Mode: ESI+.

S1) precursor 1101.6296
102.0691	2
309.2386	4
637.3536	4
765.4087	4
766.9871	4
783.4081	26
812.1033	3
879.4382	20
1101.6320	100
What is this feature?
Not annotated. Elutes at 6.8 min.

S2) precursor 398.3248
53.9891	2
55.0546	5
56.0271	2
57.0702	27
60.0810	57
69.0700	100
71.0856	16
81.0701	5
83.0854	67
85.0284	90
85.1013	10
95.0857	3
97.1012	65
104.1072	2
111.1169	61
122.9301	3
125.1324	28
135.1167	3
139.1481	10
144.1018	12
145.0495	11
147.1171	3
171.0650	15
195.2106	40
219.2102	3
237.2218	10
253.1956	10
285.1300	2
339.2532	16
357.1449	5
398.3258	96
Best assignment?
Fragments are those of a acylcarnitine. Mass fits CAR 16:1, C23H43NO4, as [M+H]+. Elutes at 6.3 min.
Annotated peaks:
- m/z 55.0546 C4H7+
- m/z 57.0702 C4H9+
- m/z 60.0810 C3H10N+
- m/z 69.0700 C5H9+
- m/z 71.0856 C5H11+
- m/z 81.0701 C6H9+
- m/z 83.0854 C6H11+
- m/z 85.0284 C4H5O2+
- m/z 85.1013 C6H13+
- m/z 97.1012 C7H13+
- m/z 111.1169 C8H15+
- m/z 125.1324 C9H17+
- m/z 139.1481 C10H19+
- m/z 144.1018 C7H14NO2+
- m/z 145.0495 C6H9O4+
- m/z 171.0650 C8H11O4+
- m/z 195.2106 C14H27+
- m/z 237.2218 C16H29O+ loss of C7H15NO3
- m/z 339.2532 C20H35O4+ loss of C3H9N
- m/z 398.3258 C23H44NO4+ precursor

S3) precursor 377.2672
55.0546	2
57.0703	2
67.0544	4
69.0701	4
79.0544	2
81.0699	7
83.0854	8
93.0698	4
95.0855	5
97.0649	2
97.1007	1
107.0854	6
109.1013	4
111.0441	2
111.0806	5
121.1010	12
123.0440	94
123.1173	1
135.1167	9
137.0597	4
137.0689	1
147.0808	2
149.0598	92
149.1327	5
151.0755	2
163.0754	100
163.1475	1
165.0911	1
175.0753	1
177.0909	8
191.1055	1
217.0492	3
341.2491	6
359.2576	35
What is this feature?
The ion is C23H37O4+. Confidence 0.99. Elutes at 7.2 min.
Annotated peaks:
- m/z 81.0699 C6H9+
- m/z 83.0854 C6H11+
- m/z 95.0855 C7H11+
- m/z 107.0854 C8H11+
- m/z 111.0806 C7H11O+
- m/z 121.1010 C9H13+
- m/z 123.0440 C7H7O2+
- m/z 135.1167 C10H15+
- m/z 149.0598 C9H9O2+
- m/z 149.1327 C11H17+
- m/z 163.0754 C10H11O2+
- m/z 177.0909 C11H13O2+
- m/z 359.2576 C23H35O3+ loss of H2O

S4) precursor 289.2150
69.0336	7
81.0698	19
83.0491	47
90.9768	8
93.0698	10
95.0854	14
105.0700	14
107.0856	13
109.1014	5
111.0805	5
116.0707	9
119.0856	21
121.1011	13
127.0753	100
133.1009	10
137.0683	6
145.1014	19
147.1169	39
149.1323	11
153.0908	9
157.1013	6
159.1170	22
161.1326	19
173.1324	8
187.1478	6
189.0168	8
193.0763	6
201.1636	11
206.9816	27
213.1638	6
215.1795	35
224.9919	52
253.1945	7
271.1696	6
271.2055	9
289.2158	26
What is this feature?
The ion is C19H29O2+. Confidence 0.99. Elutes at 6.6 min.
Annotated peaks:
- m/z 69.0336 C4H5O+
- m/z 81.0698 C6H9+
- m/z 83.0491 C5H7O+
- m/z 93.0698 C7H9+ loss of C12H20O2
- m/z 95.0854 C7H11+ loss of C12H18O2
- m/z 105.0700 C8H9+ loss of C11H20O2
- m/z 107.0856 C8H11+ loss of C11H18O2
- m/z 109.1014 C8H13+ loss of C11H16O2
- m/z 111.0805 C7H11O+ loss of C12H18O
- m/z 119.0856 C9H11+ loss of C10H18O2
- m/z 121.1011 C9H13+ loss of C10H16O2
- m/z 127.0753 C7H11O2+ loss of C12H18
- m/z 133.1009 C10H13+ loss of C9H16O2
- m/z 145.1014 C11H13+ loss of C8H16O2
- m/z 147.1169 C11H15+ loss of C8H14O2
- m/z 149.1323 C11H17+ loss of C8H12O2
- m/z 153.0908 C9H13O2+ loss of C10H16
- m/z 157.1013 C12H13+ loss of C7H16O2
- m/z 159.1170 C12H15+ loss of C7H14O2
- m/z 161.1326 C12H17+ loss of C7H12O2
- m/z 173.1324 C13H17+ loss of C6H12O2
- m/z 187.1478 C14H19+ loss of C5H10O2
- m/z 201.1636 C15H21+ loss of C4H8O2
- m/z 213.1638 C16H21+ loss of C3H8O2
- m/z 215.1795 C16H23+ loss of C3H6O2
- m/z 253.1945 C19H25+ loss of 2 H2O
- m/z 271.2055 C19H27O+ loss of H2O
- m/z 289.2158 C19H29O2+ precursor
Chance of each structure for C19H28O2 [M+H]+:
- CC12CCCC1=C1CCC3CCC(O)=C(O)C3(C)C1CC2, p=0.25
- CC12CCC3C(CCC4CC=CCC43C)C1CCC(=O)O2 (in silico), p=0.03
- something else, p=0.72

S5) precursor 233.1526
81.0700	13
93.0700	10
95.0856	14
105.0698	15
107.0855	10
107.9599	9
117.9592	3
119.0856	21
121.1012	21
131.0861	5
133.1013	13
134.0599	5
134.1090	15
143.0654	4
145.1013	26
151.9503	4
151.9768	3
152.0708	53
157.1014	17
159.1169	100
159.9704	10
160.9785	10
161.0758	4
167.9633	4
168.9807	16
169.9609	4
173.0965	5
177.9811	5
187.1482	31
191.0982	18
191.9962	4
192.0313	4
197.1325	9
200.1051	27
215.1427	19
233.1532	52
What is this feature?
The ion is C15H21O2+. Confidence 0.99. Elutes at 7.1 min.
Annotated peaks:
- m/z 81.0700 C6H9+ loss of C9H12O2
- m/z 93.0700 C7H9+ loss of C8H12O2
- m/z 95.0856 C7H11+ loss of C8H10O2
- m/z 105.0698 C8H9+ loss of C7H12O2
- m/z 107.0855 C8H11+ loss of C7H10O2
- m/z 119.0856 C9H11+ loss of C6H10O2
- m/z 121.1012 C9H13+ loss of C6H8O2
- m/z 131.0861 C10H11+ loss of C5H10O2
- m/z 133.1013 C10H13+ loss of C5H8O2
- m/z 134.1090 C10H14+•
- m/z 145.1013 C11H13+ loss of C4H8O2
- m/z 157.1014 C12H13+ loss of C3H8O2
- m/z 159.1169 C12H15+ loss of C3H6O2
- m/z 173.0965 C12H13O+ loss of C3H8O
- m/z 187.1482 C14H19+ loss of CH2O2
- m/z 197.1325 C15H17+ loss of 2 H2O
- m/z 215.1427 C15H19O+ loss of H2O
- m/z 233.1532 C15H21O2+ precursor

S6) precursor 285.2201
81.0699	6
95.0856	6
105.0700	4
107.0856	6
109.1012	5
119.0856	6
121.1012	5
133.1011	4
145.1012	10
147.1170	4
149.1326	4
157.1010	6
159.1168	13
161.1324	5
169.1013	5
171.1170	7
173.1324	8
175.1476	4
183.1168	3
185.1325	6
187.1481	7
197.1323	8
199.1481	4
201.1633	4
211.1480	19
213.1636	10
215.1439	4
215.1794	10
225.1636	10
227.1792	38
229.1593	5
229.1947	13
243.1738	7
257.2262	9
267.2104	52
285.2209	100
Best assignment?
The ion is C20H29O+. Confidence 1.00. Elutes at 7.1 min.
Annotated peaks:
- m/z 81.0699 C6H9+
- m/z 95.0856 C7H11+ loss of C13H18O
- m/z 105.0700 C8H9+ loss of C12H20O
- m/z 107.0856 C8H11+ loss of C12H18O
- m/z 109.1012 C8H13+ loss of C12H16O
- m/z 119.0856 C9H11+ loss of C11H18O
- m/z 121.1012 C9H13+ loss of C11H16O
- m/z 133.1011 C10H13+ loss of C10H16O
- m/z 145.1012 C11H13+ loss of C9H16O
- m/z 147.1170 C11H15+ loss of C9H14O
- m/z 149.1326 C11H17+ loss of C9H12O
- m/z 157.1010 C12H13+ loss of C8H16O
- m/z 159.1168 C12H15+ loss of C8H14O
- m/z 161.1324 C12H17+ loss of C8H12O
- m/z 169.1013 C13H13+ loss of C7H16O
- m/z 171.1170 C13H15+ loss of C7H14O
- m/z 173.1324 C13H17+ loss of C7H12O
- m/z 175.1476 C13H19+ loss of C7H10O
- m/z 183.1168 C14H15+ loss of C6H14O
- m/z 185.1325 C14H17+ loss of C6H12O
- m/z 187.1481 C14H19+ loss of C6H10O
- m/z 197.1323 C15H17+ loss of C5H12O
- m/z 199.1481 C15H19+ loss of C5H10O
- m/z 201.1633 C15H21+ loss of C5H8O
- m/z 211.1480 C16H19+ loss of C4H10O
- m/z 213.1636 C16H21+ loss of C4H8O
- m/z 215.1439 C15H19O+ loss of C5H10
- m/z 215.1794 C16H23+ loss of C4H6O
- m/z 225.1636 C17H21+ loss of C3H8O
- m/z 227.1792 C17H23+ loss of C3H6O
- m/z 229.1593 C16H21O+ loss of C4H8
- m/z 229.1947 C17H25+ loss of C3H4O
- m/z 243.1738 C17H23O+ loss of C3H6
- m/z 257.2262 C19H29+ loss of CO
- m/z 267.2104 C20H27+ loss of H2O
- m/z 285.2209 C20H29O+ precursor

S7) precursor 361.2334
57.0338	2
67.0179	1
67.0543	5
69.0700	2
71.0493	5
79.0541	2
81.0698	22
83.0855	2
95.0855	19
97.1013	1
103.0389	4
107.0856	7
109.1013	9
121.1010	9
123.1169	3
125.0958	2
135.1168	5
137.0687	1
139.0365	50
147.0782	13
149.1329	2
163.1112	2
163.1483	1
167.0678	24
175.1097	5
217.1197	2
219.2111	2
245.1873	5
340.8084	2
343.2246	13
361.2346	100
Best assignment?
Likely formula C20H34O4 ([M+Na]+, ion C20H34NaO4+). Confidence 0.95. Elutes at 6.1 min.
Annotated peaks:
- m/z 57.0338 C3H5O+
- m/z 67.0543 C5H7+
- m/z 71.0493 C4H7O+
- m/z 81.0698 C6H9+
- m/z 83.0855 C6H11+
- m/z 95.0855 C7H11+
- m/z 103.0389 C4H7O3+
- m/z 107.0856 C8H11+
- m/z 109.1013 C8H13+
- m/z 121.1010 C9H13+
- m/z 123.1169 C9H15+
- m/z 135.1168 C10H15+
- m/z 139.0365 C5H8NaO3+
- m/z 147.0782 C8H12NaO+
- m/z 149.1329 C11H17+
- m/z 167.0678 C7H12NaO3+ loss of C13H22O
- m/z 175.1097 C10H16NaO+ loss of C10H18O3
- m/z 245.1873 C15H26NaO+ loss of C5H8O3
- m/z 343.2246 C20H32NaO3+ loss of H2O
- m/z 361.2346 C20H34NaO4+ precursor

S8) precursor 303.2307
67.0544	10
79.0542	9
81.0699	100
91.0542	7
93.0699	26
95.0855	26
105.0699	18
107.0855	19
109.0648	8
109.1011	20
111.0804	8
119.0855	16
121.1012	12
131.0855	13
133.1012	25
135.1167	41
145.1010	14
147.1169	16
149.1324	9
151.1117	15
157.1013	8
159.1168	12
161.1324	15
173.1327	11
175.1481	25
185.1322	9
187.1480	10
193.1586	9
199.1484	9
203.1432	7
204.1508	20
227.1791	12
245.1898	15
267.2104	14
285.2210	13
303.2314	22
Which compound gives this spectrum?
The ion is C20H31O2+. Confidence 1.00. Elutes at 6.3 min.
Annotated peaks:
- m/z 67.0544 C5H7+
- m/z 79.0542 C6H7+
- m/z 81.0699 C6H9+
- m/z 91.0542 C7H7+
- m/z 93.0699 C7H9+
- m/z 95.0855 C7H11+
- m/z 105.0699 C8H9+ loss of C12H22O2
- m/z 107.0855 C8H11+ loss of C12H20O2
- m/z 109.0648 C7H9O+ loss of C13H22O
- m/z 109.1011 C8H13+ loss of C12H18O2
- m/z 111.0804 C7H11O+ loss of C13H20O
- m/z 119.0855 C9H11+ loss of C11H20O2
- m/z 121.1012 C9H13+ loss of C11H18O2
- m/z 131.0855 C10H11+ loss of C10H20O2
- m/z 133.1012 C10H13+ loss of C10H18O2
- m/z 135.1167 C10H15+ loss of C10H16O2
- m/z 145.1010 C11H13+ loss of C9H18O2
- m/z 147.1169 C11H15+ loss of C9H16O2
- m/z 149.1324 C11H17+ loss of C9H14O2
- m/z 151.1117 C10H15O+ loss of C10H16O
- m/z 157.1013 C12H13+ loss of C8H18O2
- m/z 159.1168 C12H15+ loss of C8H16O2
- m/z 161.1324 C12H17+ loss of C8H14O2
- m/z 173.1327 C13H17+ loss of C7H14O2
- m/z 175.1481 C13H19+ loss of C7H12O2
- m/z 185.1322 C14H17+ loss of C6H14O2
- m/z 187.1480 C14H19+ loss of C6H12O2
- m/z 193.1586 C13H21O+ loss of C7H10O
- m/z 199.1484 C15H19+ loss of C5H12O2
- m/z 203.1432 C14H19O+ loss of C6H12O
- m/z 204.1508 C14H20O+•
- m/z 227.1791 C17H23+ loss of C3H8O2
- m/z 245.1898 C17H25O+ loss of C3H6O
- m/z 267.2104 C20H27+ loss of 2 H2O
- m/z 285.2210 C20H29O+ loss of H2O
- m/z 303.2314 C20H31O2+ precursor

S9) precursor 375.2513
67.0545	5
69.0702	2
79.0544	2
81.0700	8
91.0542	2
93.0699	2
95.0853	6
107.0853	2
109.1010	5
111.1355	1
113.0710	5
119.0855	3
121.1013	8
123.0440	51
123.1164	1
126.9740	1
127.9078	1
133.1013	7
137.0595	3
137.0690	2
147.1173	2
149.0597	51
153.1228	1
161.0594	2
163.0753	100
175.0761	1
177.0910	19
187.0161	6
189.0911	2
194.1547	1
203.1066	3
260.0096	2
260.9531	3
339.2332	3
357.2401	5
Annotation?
The ion is C23H35O4+. Confidence 0.99. Elutes at 6.8 min.
Annotated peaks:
- m/z 67.0545 C5H7+
- m/z 81.0700 C6H9+
- m/z 95.0853 C7H11+
- m/z 109.1010 C8H13+
- m/z 121.1013 C9H13+
- m/z 123.0440 C7H7O2+
- m/z 133.1013 C10H13+
- m/z 149.0597 C9H9O2+
- m/z 163.0753 C10H11O2+
- m/z 177.0910 C11H13O2+ loss of C12H22O2

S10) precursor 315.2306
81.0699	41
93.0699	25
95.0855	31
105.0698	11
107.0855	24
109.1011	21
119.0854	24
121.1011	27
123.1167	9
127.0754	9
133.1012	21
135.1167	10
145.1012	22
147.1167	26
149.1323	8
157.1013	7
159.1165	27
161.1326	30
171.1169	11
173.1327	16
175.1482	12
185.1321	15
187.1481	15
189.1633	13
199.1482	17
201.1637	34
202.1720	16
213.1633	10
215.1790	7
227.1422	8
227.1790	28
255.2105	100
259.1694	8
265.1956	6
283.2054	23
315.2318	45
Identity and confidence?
The ion is C21H31O2+. Confidence 1.00. Elutes at 6.7 min.
Annotated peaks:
- m/z 81.0699 C6H9+
- m/z 93.0699 C7H9+
- m/z 95.0855 C7H11+
- m/z 105.0698 C8H9+
- m/z 107.0855 C8H11+
- m/z 109.1011 C8H13+
- m/z 119.0854 C9H11+ loss of C12H20O2
- m/z 121.1011 C9H13+ loss of C12H18O2
- m/z 123.1167 C9H15+ loss of C12H16O2
- m/z 127.0754 C7H11O2+ loss of C14H20
- m/z 133.1012 C10H13+ loss of C11H18O2
- m/z 135.1167 C10H15+ loss of C11H16O2
- m/z 145.1012 C11H13+ loss of C10H18O2
- m/z 147.1167 C11H15+ loss of C10H16O2
- m/z 149.1323 C11H17+ loss of C10H14O2
- m/z 157.1013 C12H13+ loss of C9H18O2
- m/z 159.1165 C12H15+ loss of C9H16O2
- m/z 161.1326 C12H17+ loss of C9H14O2
- m/z 171.1169 C13H15+ loss of C8H16O2
- m/z 173.1327 C13H17+ loss of C8H14O2
- m/z 175.1482 C13H19+ loss of C8H12O2
- m/z 185.1321 C14H17+ loss of C7H14O2
- m/z 187.1481 C14H19+ loss of C7H12O2
- m/z 189.1633 C14H21+ loss of C7H10O2
- m/z 199.1482 C15H19+ loss of C6H12O2
- m/z 201.1637 C15H21+ loss of C6H10O2
- m/z 202.1720 C15H22+•
- m/z 213.1633 C16H21+ loss of C5H10O2
- m/z 215.1790 C16H23+ loss of C5H8O2
- m/z 227.1422 C16H19O+ loss of C5H12O
- m/z 227.1790 C17H23+ loss of C4H8O2
- m/z 255.2105 C19H27+ loss of C2H4O2
- m/z 259.1694 C17H23O2+ loss of C4H8
- m/z 265.1956 C20H25+ loss of CH6O2
- m/z 283.2054 C20H27O+ loss of CH4O
- m/z 315.2318 C21H31O2+ precursor

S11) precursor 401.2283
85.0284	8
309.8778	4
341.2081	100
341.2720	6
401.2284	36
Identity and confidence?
The ion is C22H34NaO5+. Confidence 0.96. Elutes at 6.5 min.
Annotated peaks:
- m/z 85.0284 C4H5O2+
- m/z 341.2081 C20H30NaO3+ loss of C2H4O2
- m/z 401.2284 C22H34NaO5+ precursor
Chance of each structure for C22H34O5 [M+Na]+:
- vitexilactone, CC(=O)OC1CC(C)C(O)(CCC2=CC(=O)OC2)C2(C)CCCC(C)(C)C12, p=0.49
- CC(=O)OC1CC(C)C(O)(CCC2C=COC2=O)C2(C)CCCC(C)(C)C12, p=0.08
- something else, p=0.43

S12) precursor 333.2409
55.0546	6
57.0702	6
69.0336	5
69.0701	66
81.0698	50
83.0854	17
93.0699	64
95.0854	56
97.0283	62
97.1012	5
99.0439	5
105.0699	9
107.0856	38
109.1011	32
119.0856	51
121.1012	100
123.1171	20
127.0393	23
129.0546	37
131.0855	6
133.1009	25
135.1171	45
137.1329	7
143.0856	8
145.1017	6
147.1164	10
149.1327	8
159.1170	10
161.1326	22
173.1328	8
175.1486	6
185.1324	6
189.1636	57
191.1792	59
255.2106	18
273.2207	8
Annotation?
The ion is C21H33O3+. Confidence 1.00. Elutes at 6.7 min.
Annotated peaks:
- m/z 55.0546 C4H7+
- m/z 57.0702 C4H9+
- m/z 69.0336 C4H5O+
- m/z 69.0701 C5H9+
- m/z 81.0698 C6H9+
- m/z 83.0854 C6H11+
- m/z 93.0699 C7H9+
- m/z 95.0854 C7H11+
- m/z 97.0283 C5H5O2+
- m/z 97.1012 C7H13+
- m/z 99.0439 C5H7O2+
- m/z 105.0699 C8H9+
- m/z 107.0856 C8H11+
- m/z 109.1011 C8H13+
- m/z 119.0856 C9H11+
- m/z 121.1012 C9H13+
- m/z 123.1171 C9H15+
- m/z 127.0393 C6H7O3+
- m/z 129.0546 C6H9O3+
- m/z 131.0855 C10H11+
- m/z 133.1009 C10H13+
- m/z 135.1171 C10H15+ loss of C11H18O3
- m/z 137.1329 C10H17+ loss of C11H16O3
- m/z 143.0856 C11H11+ loss of C10H22O3
- m/z 145.1017 C11H13+ loss of C10H20O3
- m/z 147.1164 C11H15+ loss of C10H18O3
- m/z 149.1327 C11H17+ loss of C10H16O3
- m/z 159.1170 C12H15+ loss of C9H18O3
- m/z 161.1326 C12H17+ loss of C9H16O3
- m/z 173.1328 C13H17+ loss of C8H16O3
- m/z 175.1486 C13H19+ loss of C8H14O3
- m/z 185.1324 C14H17+ loss of C7H16O3
- m/z 189.1636 C14H21+ loss of C7H12O3
- m/z 191.1792 C14H23+ loss of C7H10O3
- m/z 255.2106 C19H27+ loss of C2H6O3
- m/z 273.2207 C19H29O+ loss of C2H4O2

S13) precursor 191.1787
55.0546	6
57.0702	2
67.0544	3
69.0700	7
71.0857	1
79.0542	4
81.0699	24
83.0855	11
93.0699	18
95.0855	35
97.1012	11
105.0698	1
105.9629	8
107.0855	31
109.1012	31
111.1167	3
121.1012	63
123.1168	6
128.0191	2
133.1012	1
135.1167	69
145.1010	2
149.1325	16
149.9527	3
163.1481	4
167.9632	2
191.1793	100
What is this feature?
The ion is C14H23+. Confidence 1.00. Elutes at 6.0 min.
Annotated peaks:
- m/z 55.0546 C4H7+ loss of C10H16
- m/z 69.0700 C5H9+ loss of C9H14
- m/z 79.0542 C6H7+ loss of C8H16
- m/z 81.0699 C6H9+ loss of C8H14
- m/z 83.0855 C6H11+ loss of C8H12
- m/z 93.0699 C7H9+ loss of C7H14
- m/z 95.0855 C7H11+ loss of C7H12
- m/z 97.1012 C7H13+ loss of C7H10
- m/z 107.0855 C8H11+ loss of C6H12
- m/z 109.1012 C8H13+ loss of C6H10
- m/z 121.1012 C9H13+ loss of C5H10
- m/z 123.1168 C9H15+ loss of C5H8
- m/z 135.1167 C10H15+ loss of C4H8
- m/z 149.1325 C11H17+ loss of C3H6
- m/z 163.1481 C12H19+ loss of C2H4
- m/z 191.1793 C14H23+ precursor

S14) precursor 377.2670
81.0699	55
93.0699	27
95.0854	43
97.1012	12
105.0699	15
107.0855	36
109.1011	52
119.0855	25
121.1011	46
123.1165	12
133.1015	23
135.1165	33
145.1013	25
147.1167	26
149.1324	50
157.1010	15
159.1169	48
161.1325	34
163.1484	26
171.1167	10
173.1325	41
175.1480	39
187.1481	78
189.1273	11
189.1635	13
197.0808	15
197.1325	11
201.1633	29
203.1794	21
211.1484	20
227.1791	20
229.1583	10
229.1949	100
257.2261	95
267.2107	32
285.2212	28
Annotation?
The ion is C23H37O4+. Confidence 0.99. Elutes at 6.6 min.
Annotated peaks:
- m/z 81.0699 C6H9+
- m/z 93.0699 C7H9+
- m/z 95.0854 C7H11+
- m/z 97.1012 C7H13+
- m/z 105.0699 C8H9+
- m/z 107.0855 C8H11+
- m/z 109.1011 C8H13+
- m/z 119.0855 C9H11+
- m/z 121.1011 C9H13+
- m/z 123.1165 C9H15+
- m/z 133.1015 C10H13+
- m/z 135.1165 C10H15+
- m/z 145.1013 C11H13+
- m/z 147.1167 C11H15+
- m/z 149.1324 C11H17+
- m/z 157.1010 C12H13+
- m/z 159.1169 C12H15+
- m/z 161.1325 C12H17+
- m/z 163.1484 C12H19+
- m/z 171.1167 C13H15+
- m/z 173.1325 C13H17+
- m/z 175.1480 C13H19+
- m/z 187.1481 C14H19+ loss of C9H18O4
- m/z 189.1273 C13H17O+ loss of C10H20O3
- m/z 189.1635 C14H21+ loss of C9H16O4
- m/z 197.0808 C10H13O4+ loss of C13H24
- m/z 197.1325 C15H17+ loss of C8H20O4
- m/z 201.1633 C15H21+ loss of C8H16O4
- m/z 203.1794 C15H23+ loss of C8H14O4
- m/z 227.1791 C17H23+ loss of C6H14O4
- m/z 229.1583 C16H21O+ loss of C7H16O3
- m/z 229.1949 C17H25+ loss of C6H12O4
- m/z 257.2261 C19H29+ loss of C4H8O4
- m/z 267.2107 C20H27+ loss of C3H10O4
- m/z 285.2212 C20H29O+ loss of C3H8O3

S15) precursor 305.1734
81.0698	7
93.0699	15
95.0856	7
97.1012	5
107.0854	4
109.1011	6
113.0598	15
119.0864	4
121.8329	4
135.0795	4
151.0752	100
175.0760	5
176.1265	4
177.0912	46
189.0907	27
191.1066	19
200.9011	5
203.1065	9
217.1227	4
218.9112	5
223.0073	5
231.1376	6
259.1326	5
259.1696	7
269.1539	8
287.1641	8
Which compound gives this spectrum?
The ion is C18H25O4+. Class: Benzopyrans. Confidence 1.00. Elutes at 6.6 min.
Annotated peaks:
- m/z 81.0698 C6H9+
- m/z 93.0699 C7H9+
- m/z 95.0856 C7H11+
- m/z 97.1012 C7H13+
- m/z 107.0854 C8H11+ loss of C10H14O4
- m/z 109.1011 C8H13+ loss of C10H12O4
- m/z 113.0598 C6H9O2+ loss of C12H16O2
- m/z 119.0864 C9H11+ loss of C9H14O4
- m/z 151.0752 C9H11O2+ loss of C9H14O2
- m/z 175.0760 C11H11O2+ loss of C7H14O2
- m/z 177.0912 C11H13O2+ loss of C7H12O2
- m/z 189.0907 C12H13O2+ loss of C6H12O2
- m/z 191.1066 C12H15O2+ loss of C6H10O2
- m/z 203.1065 C13H15O2+ loss of C5H10O2
- m/z 217.1227 C14H17O2+ loss of C4H8O2
- m/z 231.1376 C15H19O2+ loss of C3H6O2
- m/z 259.1326 C16H19O3+ loss of C2H6O
- m/z 259.1696 C17H23O2+ loss of CH2O2
- m/z 269.1539 C18H21O2+ loss of 2 H2O
- m/z 287.1641 C18H23O3+ loss of H2O

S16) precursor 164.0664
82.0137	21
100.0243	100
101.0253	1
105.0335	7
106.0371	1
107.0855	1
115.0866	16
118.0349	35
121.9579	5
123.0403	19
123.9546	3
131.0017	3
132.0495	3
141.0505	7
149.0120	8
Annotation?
No confident match or formula. Elutes at 6.2 min.

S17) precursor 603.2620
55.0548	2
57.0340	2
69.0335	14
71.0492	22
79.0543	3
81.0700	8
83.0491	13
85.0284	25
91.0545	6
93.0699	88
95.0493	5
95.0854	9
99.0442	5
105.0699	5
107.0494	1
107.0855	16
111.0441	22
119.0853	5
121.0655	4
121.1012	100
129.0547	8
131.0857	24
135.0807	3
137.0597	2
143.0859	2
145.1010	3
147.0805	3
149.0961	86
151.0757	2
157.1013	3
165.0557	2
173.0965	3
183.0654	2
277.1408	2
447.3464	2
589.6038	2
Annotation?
The ion is C28H43O14+. Confidence 0.95. Elutes at 5.9 min.
Annotated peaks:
- m/z 69.0335 C4H5O+
- m/z 71.0492 C4H7O+
- m/z 81.0700 C6H9+
- m/z 83.0491 C5H7O+
- m/z 85.0284 C4H5O2+
- m/z 91.0545 C7H7+
- m/z 93.0699 C7H9+
- m/z 95.0493 C6H7O+
- m/z 95.0854 C7H11+
- m/z 99.0442 C5H7O2+
- m/z 105.0699 C8H9+
- m/z 107.0855 C8H11+
- m/z 111.0441 C6H7O2+
- m/z 119.0853 C9H11+
- m/z 121.1012 C9H13+
- m/z 129.0547 C6H9O3+
- m/z 131.0857 C10H11+
- m/z 149.0961 C10H13O+

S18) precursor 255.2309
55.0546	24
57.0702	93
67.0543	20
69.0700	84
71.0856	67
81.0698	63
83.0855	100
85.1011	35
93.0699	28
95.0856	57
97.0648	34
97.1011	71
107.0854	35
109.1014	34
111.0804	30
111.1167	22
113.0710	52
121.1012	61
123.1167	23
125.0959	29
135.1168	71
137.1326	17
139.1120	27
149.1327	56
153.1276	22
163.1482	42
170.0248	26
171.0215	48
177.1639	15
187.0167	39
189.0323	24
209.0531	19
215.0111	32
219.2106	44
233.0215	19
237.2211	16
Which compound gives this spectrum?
The ion is C16H31O2+. Class: Fatty Acyls. Confidence 1.00. Elutes at 7.0 min.
Annotated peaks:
- m/z 55.0546 C4H7+
- m/z 57.0702 C4H9+ loss of C12H22O2
- m/z 67.0543 C5H7+ loss of C11H24O2
- m/z 69.0700 C5H9+ loss of C11H22O2
- m/z 71.0856 C5H11+ loss of C11H20O2
- m/z 81.0698 C6H9+ loss of C10H22O2
- m/z 83.0855 C6H11+ loss of C10H20O2
- m/z 85.1011 C6H13+ loss of C10H18O2
- m/z 93.0699 C7H9+ loss of C9H22O2
- m/z 95.0856 C7H11+ loss of C9H20O2
- m/z 97.0648 C6H9O+ loss of C10H22O
- m/z 97.1011 C7H13+ loss of C9H18O2
- m/z 107.0854 C8H11+ loss of C8H20O2
- m/z 109.1014 C8H13+ loss of C8H18O2
- m/z 111.0804 C7H11O+ loss of C9H20O
- m/z 111.1167 C8H15+ loss of C8H16O2
- m/z 121.1012 C9H13+ loss of C7H18O2
- m/z 123.1167 C9H15+ loss of C7H16O2
- m/z 125.0959 C8H13O+ loss of C8H18O
- m/z 135.1168 C10H15+ loss of C6H16O2
- m/z 137.1326 C10H17+ loss of C6H14O2
- m/z 139.1120 C9H15O+ loss of C7H16O
- m/z 153.1276 C10H17O+ loss of C6H14O
- m/z 177.1639 C13H21+ loss of C3H10O2
- m/z 219.2106 C16H27+ loss of 2 H2O
- m/z 237.2211 C16H29O+ loss of H2O

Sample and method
Organism: Ursus arctos
Mass spectrometer: Q Exactive
Run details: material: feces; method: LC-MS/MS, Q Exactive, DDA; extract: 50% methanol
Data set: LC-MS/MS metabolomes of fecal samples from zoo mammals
